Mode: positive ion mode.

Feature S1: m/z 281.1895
[281.189,36] precursor,[239.143,5] C17H19O+ (C3H6 lost),[225.126,6] C16H17O+ (C4H8 lost),[213.127,5] C15H17O+ (C5H8 lost),[201.125,5],[199.144,5],[199.108,9],[197.093,5],[185.099,5],[181.099,4],[174.099,7],[173.096,33] C12H13O+,[171.081,5] C12H11O+,[159.079,10] C11H11O+,[157.102,5],[157.067,4],[155.087,5],[148.119,9],[147.116,100] C11H15+,[147.080,13] C10H11O+,[145.100,12] C11H13+,[135.082,4],[133.065,21] C9H9O+,[131.084,6],[131.050,11],[129.069,9] C10H9+,[121.100,5] C9H13+,[121.063,8] C8H9O+,[119.085,29] C9H11+,[117.069,9] C9H9+,[109.100,4],[107.085,6] C8H11+,[105.070,47] C8H9+,[93.070,6] C7H9+,[91.054,8] C7H7+,[79.055,5] C6H7+
Which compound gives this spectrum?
Composition C20H25O+; not identified further. Observed at 7.2 min.
Structure candidates, most likely first: CC12CCc3occc3C1CCC13CC(C=O)C(CCC12)C3 as [M+H-H2O]+: 0.13 | Cafestol, CC12CCc3occc3C1CCC13CC(CCC12)C(O)(CO)C3 as [M+H-2H2O]+: 0.08 | CC12C=Cc3occc3C1CCC1(C)C3C(CO)C3CCC21 as [M+H-H2O]+: 0.04 | not listed: 0.75

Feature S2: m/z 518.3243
[518.321,13] precursor,[500.318,3],[335.266,2],[185.076,3],[184.073,100] C5H15NO4P+,[125.001,9],[104.107,21] C5H14NO+,[86.096,5] C5H12N+
Which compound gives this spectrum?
[M+H]+ of LPC 18:3, C26H48NO7P (rule-based lipid annotation). Observed at 6.5 min.

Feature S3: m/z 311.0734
[311.073,100] precursor,[219.017,13],[201.008,10],[192.115,7],[182.996,9],[167.096,9],[167.026,6],[166.098,84] C10H14O2+•,[164.081,7],[161.067,6],[155.002,6],[149.021,10] C6H6NaO3+,[145.049,7] C6H9O4+,[138.064,7],[137.059,5] C8H9O2+,[109.028,6] C6H5O2+
What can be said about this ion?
Composition C12H16NaO8+; not identified further. Another ion of the same compound would help confirm this. Observed at 0.4 min.

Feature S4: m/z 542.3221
[542.323,18] precursor,[502.329,3],[485.250,4],[484.253,30],[483.249,100] C23H41NaO7P+ (C3H9N lost),[473.198,2],[439.219,3],[338.277,4],[337.275,16] C21H37O3+,[146.980,22] C2H5NaO4P+,[105.114,2],[104.107,31] C5H14NO+
What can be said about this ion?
Likely formula C26H50NO7P ([M+Na]+, ion C26H50NNaO7P+). Observed at 6.8 min.

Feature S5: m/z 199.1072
[181.096,11] C9H13N2O2+ (H2O lost),[163.086,47] C9H11N2O+ (2 H2O lost),[151.085,8] C8H11N2O+ (CH4O2 lost),[145.074,23],[139.040,4],[137.070,16] C7H9N2O+ (C2H6O2 lost),[136.095,6],[136.078,5],[135.092,100] C8H11N2+ (CH2O2 + H2O lost),[134.082,11],[133.075,75] C8H9N2+ (CH6O3 lost),[132.064,7] C5H10NO3+ (C4H5N lost),[126.077,4],[125.069,26],[122.083,9],[121.076,87] C7H9N2+ (C2H6O3 lost),[120.069,5],[111.049,7],[110.083,5],[109.075,84] C6H9N2+ (C3H6O3 lost),[108.068,52] C6H8N2+•,[107.062,10],[96.066,5],[95.062,7],[80.051,5]
Annotation?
Likely formula C9H14N2O3 ([M+H]+, ion C9H15N2O3+). Observed at 0.5 min.
Structure candidates for C9H14N2O3 [M+H]+, most likely first: 2-Methyl-3-(2',3',4'-trihydroxybutyl)pyrazine, Cc1nccnc1CC(O)C(O)CO: 0.36 | 4-(6-methylpyrazin-2-yl)butane-1,2,3-triol, Cc1cncc(CC(O)C(O)CO)n1: 0.17 | not listed: 0.47

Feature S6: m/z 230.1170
[230.117,57] precursor,[216.097,10],[215.094,100] C13H13NO2+•,[214.088,3],[201.073,5],[200.071,40] C12H10NO2+ (C2H6 lost),[182.061,4],[172.074,9] C11H10NO+ (C3H6O lost),[154.064,2],[144.078,2]
Best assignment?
Likely formula C14H15NO2 ([M+H]+, ion C14H16NO2+). Observed at 0.6 min.

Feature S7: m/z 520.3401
[520.340,19] precursor,[502.328,4],[337.275,3],[258.110,3],[185.076,6],[184.073,100] C5H15NO4P+,[124.999,7] C2H6O4P+,[104.107,18] C5H14NO+,[86.097,4]
What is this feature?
lysophosphatidylcholine; LPC 18:2; C26H50NO7P; [M+H]+. Observed at 6.8 min.

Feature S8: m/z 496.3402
[496.340,20] precursor,[478.329,4],[313.274,5] C19H37O3+,[258.112,2],[185.076,6],[184.073,100] C5H15NO4P+,[125.000,8] C2H6O4P+,[104.106,15] C5H14NO+,[86.096,3]
Annotation?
Fragments are those of a lysophosphatidylcholine. Mass fits LPC 16:0, C24H50NO7P, as [M+H]+. Observed at 7.0 min.

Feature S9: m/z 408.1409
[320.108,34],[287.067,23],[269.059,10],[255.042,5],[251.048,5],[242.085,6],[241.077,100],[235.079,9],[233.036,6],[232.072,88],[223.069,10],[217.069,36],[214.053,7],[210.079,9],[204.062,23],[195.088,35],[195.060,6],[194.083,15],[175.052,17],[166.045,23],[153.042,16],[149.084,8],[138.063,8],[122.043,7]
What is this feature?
Unassigned. Observed at 2.1 min.

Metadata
Source given for the study: food metagenome
MS platform: maXis
Sample metadata: extract: ethanol; material: food and beverage; method: C18 RP-UHPLC, Bruker maXis Impact Q-TOF, positive mode LC-MS/MS
Data set: Global Foodomics dataset 3500
Keywords: food
